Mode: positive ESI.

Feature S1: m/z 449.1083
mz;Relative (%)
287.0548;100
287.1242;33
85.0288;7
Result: Composition C21H21O11+; not identified further. Elutes at 4.6 min.
Peak assignments: 85.0288 C4H5O2+; 287.0548 C15H11O6+

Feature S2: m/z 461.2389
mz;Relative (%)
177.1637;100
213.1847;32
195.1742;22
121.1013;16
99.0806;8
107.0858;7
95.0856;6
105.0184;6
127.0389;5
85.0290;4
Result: Composition C22H37O10+; not identified further. Elutes at 5.0 min.
Peak assignments: 85.0290 C4H5O2+; 95.0856 C7H11+; 99.0806 C6H11O+; 105.0184 C3H5O4+; 107.0858 C8H11+; 121.1013 C9H13+; 127.0389 C6H7O3+; 177.1637 C13H21+; 195.1742 C13H23O+; 213.1847 C13H25O2+

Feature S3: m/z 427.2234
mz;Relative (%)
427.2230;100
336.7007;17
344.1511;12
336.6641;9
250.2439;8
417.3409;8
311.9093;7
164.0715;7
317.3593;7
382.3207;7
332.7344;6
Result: Not annotated. Elutes at 4.8 min.

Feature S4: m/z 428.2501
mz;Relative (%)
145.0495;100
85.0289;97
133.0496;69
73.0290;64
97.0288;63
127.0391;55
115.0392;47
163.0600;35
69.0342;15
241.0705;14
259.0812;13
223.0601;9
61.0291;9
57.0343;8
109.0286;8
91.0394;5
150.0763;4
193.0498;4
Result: Likely formula C18H34O10 ([M+NH4]+, ion C18H38NO10+). Elutes at 4.8 min.
Peak assignments: 57.0343 C3H5O+; 61.0291 C2H5O2+; 69.0342 C4H5O+; 73.0290 C3H5O2+; 85.0289 C4H5O2+; 91.0394 C3H7O3+; 97.0288 C5H5O2+; 109.0286 C6H5O2+; 115.0392 C5H7O3+; 127.0391 C6H7O3+; 133.0496 C5H9O4+; 145.0495 C6H9O4+; 150.0763 C5H12NO4+; 163.0600 C6H11O5+; 193.0498 C10H9O4+; 223.0601 C11H11O5+
Chance of each structure for C18H34O10 [M+NH4]+: CCCCCCCOC1OC(COC2OCC(O)C(O)C2O)C(O)C(O)C1O (in silico) (20%); none of these (80%)

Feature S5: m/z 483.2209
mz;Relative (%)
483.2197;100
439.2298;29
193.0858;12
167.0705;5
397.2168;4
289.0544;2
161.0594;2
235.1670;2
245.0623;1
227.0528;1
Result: Likely formula C22H36O10 ([M+Na]+, ion C22H36NaO10+). Elutes at 5.0 min.
Peak assignments: 161.0594 C10H9O2+; 167.0705 C9H11O3+; 193.0858 C11H13O3+; 235.1670 C13H24NaO2+; 439.2298 C21H36NaO8+; 483.2197 precursor

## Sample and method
Organism or sample type: Goeppertia ornata
Instrument: Orbitrap Fusion
Material: stem
Setting: botanical garden, adult live plants
Project: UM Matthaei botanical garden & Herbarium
